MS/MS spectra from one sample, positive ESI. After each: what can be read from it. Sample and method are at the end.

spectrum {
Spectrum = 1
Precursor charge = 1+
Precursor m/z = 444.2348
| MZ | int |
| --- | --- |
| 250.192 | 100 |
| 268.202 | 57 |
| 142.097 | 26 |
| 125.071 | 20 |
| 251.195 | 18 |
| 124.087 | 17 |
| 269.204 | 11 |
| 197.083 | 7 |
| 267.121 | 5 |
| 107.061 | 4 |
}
Ion C20H34N3O8+, likely [M+H]+ of C20H33N3O8; structure open. RT 191 s.
Peak assignments: m/z 107.061 C6H7N2+; m/z 124.087 C6H10N3+; m/z 125.071 C6H9N2O+; m/z 142.097 C6H12N3O+; m/z 250.192 C14H24N3O+; m/z 268.202 C14H26N3O2+
Ranked candidates for C20H33N3O8 [M+H]+: CCCCCCCC(=O)NC(COC1OC(C(=O)O)C(O)C(O)C1O)Cc1cnc[nH]1 (in silico), p=0.13; something else, p=0.87

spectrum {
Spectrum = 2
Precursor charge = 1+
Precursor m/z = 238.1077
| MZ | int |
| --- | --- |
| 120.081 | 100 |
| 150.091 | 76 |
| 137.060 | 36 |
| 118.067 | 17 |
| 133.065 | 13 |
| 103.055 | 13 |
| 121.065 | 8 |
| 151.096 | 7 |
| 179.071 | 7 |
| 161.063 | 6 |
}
Ion C12H16NO4+, likely [M+H]+ of C12H15NO4; structure open. RT 193 s.
Peak assignments: m/z 103.055 C8H7+; m/z 120.081 C8H10N+; m/z 121.065 C8H9O+; m/z 133.065 C9H9O+; m/z 137.060 C8H9O2+; m/z 150.091 C9H12NO+; m/z 179.071 C10H11O3+
Ranked candidates for C12H15NO4 [M+H]+: N-Acetyl-O-methyltyrosine, COc1ccc(CC(NC(C)=O)C(=O)O)cc1, p=0.30; something else, p=0.70

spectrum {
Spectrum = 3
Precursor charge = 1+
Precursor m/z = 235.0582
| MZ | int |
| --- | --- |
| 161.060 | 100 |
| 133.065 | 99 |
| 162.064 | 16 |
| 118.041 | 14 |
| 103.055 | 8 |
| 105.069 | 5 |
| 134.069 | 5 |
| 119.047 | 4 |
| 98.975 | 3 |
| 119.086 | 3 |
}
The ion is C10H12NaO5+. This ion alone may not settle the call. RT 195 s.
Peak assignments: m/z 103.055 C8H7+; m/z 133.065 C9H9O+; m/z 161.060 C10H9O2+

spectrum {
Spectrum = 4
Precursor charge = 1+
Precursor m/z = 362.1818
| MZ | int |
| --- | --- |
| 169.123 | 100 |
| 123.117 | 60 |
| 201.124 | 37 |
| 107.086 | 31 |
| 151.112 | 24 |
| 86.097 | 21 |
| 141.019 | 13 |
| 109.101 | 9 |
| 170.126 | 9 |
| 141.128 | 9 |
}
The ion is C16H28NO8+. RT 195 s.
Peak assignments: m/z 107.086 C8H11+; m/z 109.101 C8H13+; m/z 123.117 C9H15+; m/z 141.019 C6H5O4+; m/z 141.128 C9H17O+; m/z 151.112 C10H15O+; m/z 169.123 C10H17O2+

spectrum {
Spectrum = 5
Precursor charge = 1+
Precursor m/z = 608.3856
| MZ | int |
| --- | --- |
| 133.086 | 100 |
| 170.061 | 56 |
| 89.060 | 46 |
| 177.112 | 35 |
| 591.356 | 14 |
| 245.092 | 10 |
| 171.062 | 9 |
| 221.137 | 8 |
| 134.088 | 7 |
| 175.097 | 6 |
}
The ion is C26H58NO14+. Likely class: Organooxygen compounds. RT 204 s.
Peak assignments: m/z 89.060 C4H9O2+; m/z 133.086 C6H13O3+; m/z 170.061 C11H8NO+; m/z 175.097 C8H15O4+; m/z 177.112 C8H17O4+

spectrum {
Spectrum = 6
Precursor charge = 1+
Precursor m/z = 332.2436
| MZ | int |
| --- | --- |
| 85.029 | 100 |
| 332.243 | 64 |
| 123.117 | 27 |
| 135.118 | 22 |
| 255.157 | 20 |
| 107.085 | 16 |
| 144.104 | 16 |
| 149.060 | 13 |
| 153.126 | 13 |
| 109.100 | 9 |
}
The ion is C17H34NO5+. Likely class: Fatty Acyls. RT 208 s.
Peak assignments: m/z 85.029 C4H5O2+; m/z 107.085 C8H11+; m/z 123.117 C9H15+; m/z 135.118 C10H15+; m/z 149.060 C9H9O2+; m/z 332.243 precursor

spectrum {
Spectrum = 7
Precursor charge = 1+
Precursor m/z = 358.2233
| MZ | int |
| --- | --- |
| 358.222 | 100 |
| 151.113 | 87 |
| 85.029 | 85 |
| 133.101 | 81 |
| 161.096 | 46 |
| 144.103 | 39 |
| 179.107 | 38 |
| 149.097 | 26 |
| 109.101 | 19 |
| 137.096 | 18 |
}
acylcarnitine; CAR 11:2;O2; C18H31NO6; [M+H]+. RT 211 s.
Peak assignments: m/z 85.029 C4H5O2+; m/z 109.101 C8H13+; m/z 133.101 C10H13+; m/z 137.096 C9H13O+; m/z 144.103 C7H14NO2+; m/z 149.097 C10H13O+; m/z 151.113 C10H15O+; m/z 161.096 C11H13O+; m/z 179.107 C11H15O2+; m/z 358.222 precursor

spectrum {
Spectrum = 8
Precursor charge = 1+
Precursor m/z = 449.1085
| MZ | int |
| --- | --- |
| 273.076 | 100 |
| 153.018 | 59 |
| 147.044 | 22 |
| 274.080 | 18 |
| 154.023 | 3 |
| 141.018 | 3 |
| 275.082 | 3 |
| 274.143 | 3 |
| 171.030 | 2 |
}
The ion is C21H21O11+. Likely class: Flavonoids. RT 214 s.
Peak assignments: m/z 147.044 C9H7O2+; m/z 153.018 C7H5O4+; m/z 273.076 C15H13O5+

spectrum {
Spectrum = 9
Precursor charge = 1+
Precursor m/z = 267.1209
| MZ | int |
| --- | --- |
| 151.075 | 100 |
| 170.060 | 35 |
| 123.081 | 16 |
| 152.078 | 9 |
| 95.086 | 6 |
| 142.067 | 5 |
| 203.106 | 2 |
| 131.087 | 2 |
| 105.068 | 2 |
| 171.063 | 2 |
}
Ion C12H20NaO5+, likely [M+Na]+ of C12H20O5; structure open. This ion alone may not settle the call. RT 226 s.
Peak assignments: m/z 95.086 C7H11+; m/z 123.081 C8H11O+; m/z 151.075 C9H11O2+

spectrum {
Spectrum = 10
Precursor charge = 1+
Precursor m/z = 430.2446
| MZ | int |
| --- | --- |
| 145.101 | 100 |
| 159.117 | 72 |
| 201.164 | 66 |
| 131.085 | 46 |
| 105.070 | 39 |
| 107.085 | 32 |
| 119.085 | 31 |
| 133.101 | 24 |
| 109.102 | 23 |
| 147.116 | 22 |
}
Ion C21H36NO8+, likely [M+NH4]+ of C21H32O8; structure open. RT 237 s.
Peak assignments: m/z 105.070 C8H9+; m/z 107.085 C8H11+; m/z 119.085 C9H11+; m/z 131.085 C10H11+; m/z 133.101 C10H13+; m/z 145.101 C11H13+; m/z 147.116 C11H15+; m/z 159.117 C12H15+; m/z 201.164 C15H21+

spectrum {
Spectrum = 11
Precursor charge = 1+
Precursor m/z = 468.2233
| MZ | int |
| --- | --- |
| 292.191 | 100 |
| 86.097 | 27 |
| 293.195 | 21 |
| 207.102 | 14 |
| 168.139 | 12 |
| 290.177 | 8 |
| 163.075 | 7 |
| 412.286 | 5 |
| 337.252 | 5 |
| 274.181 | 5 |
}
Ion C23H34NO9+, likely [M+H]+ of C23H33NO9; structure open. RT 238 s.
Peak assignments: m/z 86.097 C5H12N+; m/z 163.075 C10H11O2+; m/z 168.139 C10H18NO+; m/z 207.102 C12H15O3+; m/z 274.181 C17H24NO2+; m/z 292.191 C17H26NO3+
Ranked candidates for C23H33NO9 [M+H]+: COc1cc(CCCCC(=O)N2CCCCC2)ccc1OC1OC(C(=O)O)C(O)C(O)C1O (in silico), p=0.20; something else, p=0.80

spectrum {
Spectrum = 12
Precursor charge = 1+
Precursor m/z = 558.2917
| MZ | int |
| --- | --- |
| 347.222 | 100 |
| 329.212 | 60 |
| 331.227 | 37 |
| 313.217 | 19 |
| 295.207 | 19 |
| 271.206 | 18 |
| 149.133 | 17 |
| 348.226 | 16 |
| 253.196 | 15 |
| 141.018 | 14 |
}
Ion C27H44NO11+, likely [M+NH4]+ of C27H40O11; structure open. Likely class: Steroids and steroid derivatives. RT 241 s.
Peak assignments: m/z 141.018 C6H5O4+; m/z 149.133 C11H17+; m/z 253.196 C19H25+; m/z 271.206 C19H27O+; m/z 295.207 C21H27O+; m/z 313.217 C21H29O2+; m/z 329.212 C21H29O3+; m/z 331.227 C21H31O3+; m/z 347.222 C21H31O4+
Ranked candidates for C27H40O11 [M+NH4]+: CC12CCC(OC3OC(C(=O)O)C(O)C(O)C3O)CC1CCC1C2C(=O)CC2(C)C1CCC2(O)C(=O)CO, p=0.19; CC12CCC(O)CC1CCC1C2C(=O)CC2(C)C1CCC2(O)C(=O)COC1OC(C(=O)O)C(O)C(O)C1O, p=0.19; Tetrahydroaldosterone-3-glucuronide, CC12CCC(OC3OC(C(=O)O)C(O)C(O)C3O)CC1CCC1C2C2CC3(C(O)O2)C(C(=O)CO)CCC13, p=0.03; something else, p=0.59

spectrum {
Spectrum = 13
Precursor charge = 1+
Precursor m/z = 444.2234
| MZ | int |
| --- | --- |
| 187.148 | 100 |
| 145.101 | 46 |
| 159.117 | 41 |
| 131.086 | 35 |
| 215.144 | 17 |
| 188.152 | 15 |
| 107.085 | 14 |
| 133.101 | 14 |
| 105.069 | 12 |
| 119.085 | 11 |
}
Ion C21H34NO9+, likely [M+NH4]+ of C21H30O9; structure open. RT 242 s.
Peak assignments: m/z 105.069 C8H9+; m/z 107.085 C8H11+; m/z 119.085 C9H11+; m/z 131.086 C10H11+; m/z 133.101 C10H13+; m/z 145.101 C11H13+; m/z 159.117 C12H15+; m/z 187.148 C14H19+; m/z 215.144 C15H19O+

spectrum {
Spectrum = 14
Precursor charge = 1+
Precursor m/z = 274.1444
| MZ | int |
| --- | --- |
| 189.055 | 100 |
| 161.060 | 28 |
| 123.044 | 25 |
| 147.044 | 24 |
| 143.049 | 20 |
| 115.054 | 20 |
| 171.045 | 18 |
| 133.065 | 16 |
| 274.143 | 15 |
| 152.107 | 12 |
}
The ion is C16H20NO3+. RT 243 s.
Peak assignments: m/z 115.054 C9H7+; m/z 123.044 C7H7O2+; m/z 133.065 C9H9O+; m/z 143.049 C10H7O+; m/z 147.044 C9H7O2+; m/z 152.107 C9H14NO+; m/z 161.060 C10H9O2+; m/z 171.045 C11H7O2+; m/z 189.055 C11H9O3+; m/z 274.143 precursor

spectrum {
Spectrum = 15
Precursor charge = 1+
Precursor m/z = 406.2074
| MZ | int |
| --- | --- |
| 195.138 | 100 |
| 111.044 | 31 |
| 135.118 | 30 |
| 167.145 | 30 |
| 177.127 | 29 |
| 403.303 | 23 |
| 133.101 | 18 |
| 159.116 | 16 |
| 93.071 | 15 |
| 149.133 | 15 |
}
Ion C18H32NO9+, likely [M+NH4]+ of C18H28O9; structure open. RT 245 s.
Peak assignments: m/z 93.071 C7H9+; m/z 111.044 C6H7O2+; m/z 133.101 C10H13+; m/z 135.118 C10H15+; m/z 149.133 C11H17+; m/z 159.116 C12H15+; m/z 195.138 C12H19O2+

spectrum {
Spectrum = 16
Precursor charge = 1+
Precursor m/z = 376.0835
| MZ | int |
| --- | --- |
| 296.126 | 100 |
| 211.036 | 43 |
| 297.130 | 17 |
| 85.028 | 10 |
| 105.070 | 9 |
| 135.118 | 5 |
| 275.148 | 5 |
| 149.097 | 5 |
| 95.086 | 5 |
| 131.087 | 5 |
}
Ion C16H19NNaO6S+, likely [M+Na]+ of C16H19NO6S; structure open. This ion alone may not settle the call. RT 251 s.
Peak assignments: m/z 85.028 C4H5O2+; m/z 95.086 C7H11+; m/z 105.070 C8H9+; m/z 135.118 C10H15+; m/z 149.097 C10H13O+; m/z 211.036 C11H8NaO3+; m/z 296.126 C16H19NNaO3+

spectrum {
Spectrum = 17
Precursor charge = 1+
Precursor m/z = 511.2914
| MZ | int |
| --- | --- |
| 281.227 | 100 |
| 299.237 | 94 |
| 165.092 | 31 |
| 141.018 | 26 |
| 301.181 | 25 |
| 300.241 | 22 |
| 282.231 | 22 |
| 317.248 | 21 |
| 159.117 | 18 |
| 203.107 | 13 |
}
Ion C27H43O9+, likely [M+H]+ of C27H42O9; structure open. Likely class: Steroids and steroid derivatives. RT 277 s.
Peak assignments: m/z 141.018 C6H5O4+; m/z 159.117 C12H15+; m/z 165.092 C10H13O2+; m/z 203.107 C13H15O2+; m/z 281.227 C21H29+; m/z 299.237 C21H31O+; m/z 301.181 C19H25O3+; m/z 317.248 C21H33O2+

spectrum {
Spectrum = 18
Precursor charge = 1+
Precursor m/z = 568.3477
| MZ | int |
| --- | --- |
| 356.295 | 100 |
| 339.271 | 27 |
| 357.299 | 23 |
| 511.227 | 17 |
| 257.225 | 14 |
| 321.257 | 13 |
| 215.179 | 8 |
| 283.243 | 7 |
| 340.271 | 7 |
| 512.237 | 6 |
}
Ion C30H50NO9+, likely [M+H]+ of C30H49NO9; structure open. Likely class: Steroids and steroid derivatives. RT 292 s.
Peak assignments: m/z 215.179 C16H23+; m/z 283.243 C21H31+; m/z 356.295 C24H38NO+
Ranked candidates for C30H49NO9 [M+H]+: CC(CCC(N)=O)C1CCC2C3CCC4CC(OC5OC(C(=O)O)C(O)C(O)C5O)CCC4(C)C3CC(O)C12C (in silico), p=0.18; something else, p=0.82

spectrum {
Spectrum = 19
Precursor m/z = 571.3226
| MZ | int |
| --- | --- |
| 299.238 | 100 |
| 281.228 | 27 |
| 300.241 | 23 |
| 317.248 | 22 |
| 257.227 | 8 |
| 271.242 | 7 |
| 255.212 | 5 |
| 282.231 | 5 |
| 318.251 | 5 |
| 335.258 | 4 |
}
Not annotated. RT 298 s.

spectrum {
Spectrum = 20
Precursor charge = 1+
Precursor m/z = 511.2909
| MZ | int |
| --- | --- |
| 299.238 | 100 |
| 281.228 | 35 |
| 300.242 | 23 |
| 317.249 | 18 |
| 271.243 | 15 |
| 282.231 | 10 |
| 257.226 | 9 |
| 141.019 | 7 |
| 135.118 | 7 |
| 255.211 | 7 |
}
Level 3: related to the [M+H-H2O]+ ion of Cholic acid glucuronide, CC(CCC(=O)O)C1CCC2C3C(O)CC4CC(OC5OC(C(=O)O)C(O)C(O)C5O)CCC4(C)C3CC(O)C12C, with -C3H4O (-56.0262 Da). Ion formula C27H43O9+. The scaffold is a hypothesis. RT 298 s.
Peak assignments: m/z 255.211 C19H27+; m/z 281.228 C21H29+; m/z 299.238 C21H31O+; m/z 317.249 C21H33O2+

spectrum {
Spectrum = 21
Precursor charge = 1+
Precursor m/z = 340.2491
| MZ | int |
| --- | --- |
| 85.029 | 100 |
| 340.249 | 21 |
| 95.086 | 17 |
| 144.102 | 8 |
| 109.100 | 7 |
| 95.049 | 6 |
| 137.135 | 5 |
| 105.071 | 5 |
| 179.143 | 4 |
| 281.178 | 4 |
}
The ion is C19H34NO4+. Likely class: Fatty Acyls. RT 300 s.
Peak assignments: m/z 85.029 C4H5O2+; m/z 95.049 C6H7O+; m/z 95.086 C7H11+; m/z 105.071 C8H9+; m/z 144.102 C7H14NO2+; m/z 179.143 C12H19O+; m/z 340.249 precursor

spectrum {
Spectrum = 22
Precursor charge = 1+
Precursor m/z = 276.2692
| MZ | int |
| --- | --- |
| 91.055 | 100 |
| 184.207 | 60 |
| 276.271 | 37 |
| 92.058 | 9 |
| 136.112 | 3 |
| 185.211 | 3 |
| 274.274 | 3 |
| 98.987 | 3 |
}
The ion is C19H34N+. Likely class: Benzene and substituted derivatives. RT 345 s.
Peak assignments: m/z 91.055 C7H7+; m/z 184.207 C12H26N+; m/z 276.271 precursor

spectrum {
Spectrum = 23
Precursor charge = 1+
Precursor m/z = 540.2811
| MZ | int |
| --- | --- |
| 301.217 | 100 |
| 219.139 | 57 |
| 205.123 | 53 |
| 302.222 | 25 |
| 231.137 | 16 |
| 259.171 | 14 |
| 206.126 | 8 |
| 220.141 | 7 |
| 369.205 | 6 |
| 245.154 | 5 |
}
Ion C27H42NO10+, likely [M+NH4]+ of C27H38O10; structure open. Likely class: Prenol lipids. RT 354 s.
Peak assignments: m/z 205.123 C13H17O2+; m/z 219.139 C14H19O2+; m/z 245.154 C16H21O2+; m/z 259.171 C17H23O2+; m/z 301.217 C20H29O2+

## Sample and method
Sample origin: Homo sapiens
MS platform: maXis
Preparation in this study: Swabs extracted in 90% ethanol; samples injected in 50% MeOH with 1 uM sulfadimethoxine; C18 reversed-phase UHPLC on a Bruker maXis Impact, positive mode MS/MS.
Study design: Pregnant participants took a probiotic supplement intended to promote a vaginal microbiome associated with lower risk of spontaneous preterm birth. Vaginal swabs, rectal swabs and urine were collected before and after supplementation and profiled by untargeted LC-MS/MS.
Run details: treatment: after probiotic supplement; material: urine; clinical group: pregnant; method: C18 RP-UHPLC, positive, Bruker maXis Impact
Project: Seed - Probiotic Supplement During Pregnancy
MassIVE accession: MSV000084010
